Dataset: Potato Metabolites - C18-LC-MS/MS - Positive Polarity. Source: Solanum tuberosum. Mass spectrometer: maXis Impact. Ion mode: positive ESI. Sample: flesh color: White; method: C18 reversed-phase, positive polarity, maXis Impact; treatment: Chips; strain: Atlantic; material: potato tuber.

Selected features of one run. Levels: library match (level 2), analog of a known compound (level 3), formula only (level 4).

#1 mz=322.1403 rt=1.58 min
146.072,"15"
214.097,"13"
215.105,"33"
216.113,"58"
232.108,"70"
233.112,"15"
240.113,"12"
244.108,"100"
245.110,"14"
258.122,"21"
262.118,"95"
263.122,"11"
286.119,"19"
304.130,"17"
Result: Ion C15H20N3O5+, likely [M+H]+ of C15H19N3O5; structure open.
Fragment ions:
304.130: C15H18N3O4+
286.119: C15H16N3O3+
262.118: C13H16N3O3+
258.122: C14H16N3O2+
244.108: C13H14N3O2+
240.113: C14H14N3O+
232.108: C12H14N3O2+
216.113: C12H14N3O+
215.105: C12H13N3O+•
214.097: C12H12N3O+
146.072: C8H8N3+

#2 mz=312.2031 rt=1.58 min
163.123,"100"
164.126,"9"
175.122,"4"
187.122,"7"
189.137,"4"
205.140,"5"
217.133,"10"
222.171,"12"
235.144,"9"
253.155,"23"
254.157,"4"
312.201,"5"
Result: C14H26N5O3+ fits the precursor and fragments; [M+H]+ of C14H25N5O3. Structure not assigned.
Fragment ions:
312.201: C14H26N5O3+ precursor
253.155: C13H21N2O3+
235.144: C13H19N2O2+
222.171: C11H20N5+
217.133: C13H17N2O+
189.137: C12H17N2+
187.122: C12H15N2+
175.122: C11H15N2+
163.123: C10H15N2+

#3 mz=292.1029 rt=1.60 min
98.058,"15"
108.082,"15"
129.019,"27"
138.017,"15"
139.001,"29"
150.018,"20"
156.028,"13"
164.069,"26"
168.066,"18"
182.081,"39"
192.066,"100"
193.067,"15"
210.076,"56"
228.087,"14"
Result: Ion C11H18NO8+, likely [M+H]+ of C11H17NO8; structure open. Likely class: Carboxylic acids and derivatives.
Fragment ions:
228.087: C10H14NO5+
210.076: C10H12NO4+
192.066: C10H10NO3+
182.081: C9H12NO3+
168.066: C8H10NO3+
156.028: C6H6NO4+
150.018: C7H4NO3+
129.019: C5H5O4+
Chance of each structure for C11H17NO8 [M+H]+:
CC(C)C(NC(=O)CC(O)(CC(=O)O)C(=O)O)C(=O)O (in silico) 0.10
CC(C)C(NC(=O)C(O)(CC(=O)O)CC(=O)O)C(=O)O (in silico) 0.08
other 0.82

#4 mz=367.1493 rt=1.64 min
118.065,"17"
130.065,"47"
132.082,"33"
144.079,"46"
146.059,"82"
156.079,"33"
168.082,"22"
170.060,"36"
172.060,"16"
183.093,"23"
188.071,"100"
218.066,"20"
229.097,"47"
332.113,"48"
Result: Formula C17H22N2O7, ion [M+H]+. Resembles 1-beta-D-Glucopyranosyl-L-tryptophan (NC(Cc1cn(C2OC(CO)C(O)C(O)C2O)c2ccccc12)C(=O)O) but not peak for peak; possibly an isomer. Belongs to Nucleosides, nucleotides, and analogues > Nucleoside and nucleotide analogues.
Fragment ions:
332.113: C17H18NO6+
229.097: C13H13N2O2+
218.066: C8H12NO6+
188.071: C11H10NO2+
183.093: C12H11N2+
172.060: C7H10NO4+
170.060: C11H8NO+
168.082: C12H10N+
156.079: C11H10N+
146.059: C9H8NO+
132.082: C9H10N+
130.065: C9H8N+
118.065: C8H8N+

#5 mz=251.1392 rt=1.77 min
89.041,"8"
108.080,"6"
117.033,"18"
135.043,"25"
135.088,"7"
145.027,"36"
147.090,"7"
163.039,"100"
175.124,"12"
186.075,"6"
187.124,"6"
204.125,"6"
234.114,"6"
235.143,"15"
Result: Composition C13H19N2O3+; not identified further. Likely class: Cinnamic acids and derivatives.
Fragment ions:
234.114: C13H16NO3+
187.124: C12H15N2+
175.124: C11H15N2+
163.039: C9H7O3+
135.043: C8H7O2+
117.033: C8H5O+
108.080: C7H10N+

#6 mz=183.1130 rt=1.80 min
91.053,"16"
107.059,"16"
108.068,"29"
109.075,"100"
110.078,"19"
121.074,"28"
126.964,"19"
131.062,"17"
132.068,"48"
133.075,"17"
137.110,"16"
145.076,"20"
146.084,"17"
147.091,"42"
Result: Ion C9H15N2O2+, likely [M+H]+ of C9H14N2O2; structure open.
Fragment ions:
147.091: C9H11N2+
146.084: C9H10N2+•
133.075: C8H9N2+
132.068: C8H8N2+•
131.062: C8H7N2+
109.075: C6H9N2+
108.068: C6H8N2+•
107.059: C6H7N2+
91.053: C7H7+

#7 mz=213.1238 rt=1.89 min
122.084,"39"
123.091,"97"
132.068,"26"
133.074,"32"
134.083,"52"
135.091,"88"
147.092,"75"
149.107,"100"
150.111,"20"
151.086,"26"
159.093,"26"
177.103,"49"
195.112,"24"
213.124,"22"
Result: Ion C10H17N2O3+, likely [M+H]+ of C10H16N2O3; structure open. Likely class: Diazines.
Fragment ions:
213.124: C10H17N2O3+ precursor
195.112: C10H15N2O2+
177.103: C10H13N2O+
151.086: C8H11N2O+
149.107: C9H13N2+
147.092: C9H11N2+
135.091: C8H11N2+
134.083: C8H10N2+•
132.068: C8H8N2+•
123.091: C7H11N2+
122.084: C7H10N2+•
Chance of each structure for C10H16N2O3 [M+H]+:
4-(5,6-dimethylpyrazin-2-yl)butane-1,2,3-triol, Cc1ncc(CC(O)C(O)CO)nc1C 0.13
Cc1cnc(C)c(CC(O)C(O)CO)n1 (in silico) 0.06
Cc1cnc(CC(O)C(O)CO)c(C)n1 (in silico) 0.03
other 0.78

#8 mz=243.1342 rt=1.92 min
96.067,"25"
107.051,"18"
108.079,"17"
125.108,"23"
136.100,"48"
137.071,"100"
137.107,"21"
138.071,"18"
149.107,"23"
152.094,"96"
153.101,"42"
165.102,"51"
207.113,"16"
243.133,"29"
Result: Ion C11H19N2O4+, likely [M+H]+ of C11H18N2O4; structure open. Likely class: Diazines.
Fragment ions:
243.133: C11H19N2O4+ precursor
207.113: C11H15N2O2+
165.102: C9H13N2O+
153.101: C8H13N2O+
152.094: C8H12N2O+•
149.107: C9H13N2+
137.107: C8H13N2+
137.071: C7H9N2O+
136.100: C8H12N2+•
125.108: C7H13N2+

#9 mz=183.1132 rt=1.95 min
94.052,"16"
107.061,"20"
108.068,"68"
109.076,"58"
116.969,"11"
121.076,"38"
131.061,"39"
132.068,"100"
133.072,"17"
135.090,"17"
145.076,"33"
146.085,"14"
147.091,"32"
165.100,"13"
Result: Ion C9H15N2O2+, likely [M+H]+ of C9H14N2O2; structure open. Likely class: Diazines.
Fragment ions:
147.091: C9H11N2+
146.085: C9H10N2+•
132.068: C8H8N2+•
131.061: C8H7N2+
121.076: C7H9N2+
109.076: C6H9N2+
108.068: C6H8N2+•
107.061: C6H7N2+
94.052: C5H6N2+•

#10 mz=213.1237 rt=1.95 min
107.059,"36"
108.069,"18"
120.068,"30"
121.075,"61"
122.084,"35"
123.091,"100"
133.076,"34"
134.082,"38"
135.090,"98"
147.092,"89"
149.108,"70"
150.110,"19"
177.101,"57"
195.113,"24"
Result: Ion C10H17N2O3+, likely [M+H]+ of C10H16N2O3; structure open. Likely class: Diazines.
Fragment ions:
195.113: C10H15N2O2+
177.101: C10H13N2O+
149.108: C9H13N2+
147.092: C9H11N2+
133.076: C8H9N2+
123.091: C7H11N2+
122.084: C7H10N2+•
121.075: C7H9N2+
120.068: C7H8N2+•
108.069: C6H8N2+•
107.059: C6H7N2+
Chance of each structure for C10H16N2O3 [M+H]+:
4-(5,6-dimethylpyrazin-2-yl)butane-1,2,3-triol, Cc1ncc(CC(O)C(O)CO)nc1C 0.13
Cc1cnc(C)c(CC(O)C(O)CO)n1 (in silico) 0.06
Cc1cnc(CC(O)C(O)CO)c(C)n1 (in silico) 0.03
other 0.78

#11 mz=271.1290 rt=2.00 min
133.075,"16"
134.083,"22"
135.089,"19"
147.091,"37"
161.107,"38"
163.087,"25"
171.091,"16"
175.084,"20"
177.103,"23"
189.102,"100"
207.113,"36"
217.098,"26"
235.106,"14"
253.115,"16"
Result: Ion C12H19N2O5+, likely [M+H]+ of C12H18N2O5; structure open.
Fragment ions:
235.106: C12H15N2O3+
217.098: C12H13N2O2+
207.113: C11H15N2O2+
189.102: C11H13N2O+
177.103: C10H13N2O+
171.091: C11H11N2+
163.087: C9H11N2O+
161.107: C10H13N2+
147.091: C9H11N2+
134.083: C8H10N2+•
133.075: C8H9N2+

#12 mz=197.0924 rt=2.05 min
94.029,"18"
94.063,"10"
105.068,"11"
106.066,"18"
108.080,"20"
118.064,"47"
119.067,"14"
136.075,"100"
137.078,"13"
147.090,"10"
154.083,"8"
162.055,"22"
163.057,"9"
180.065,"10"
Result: Composition C9H13N2O3+; not identified further.
Fragment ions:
180.065: C9H10NO3+
162.055: C9H8NO2+
136.075: C8H10NO+
108.080: C7H10N+
94.029: C5H4NO+
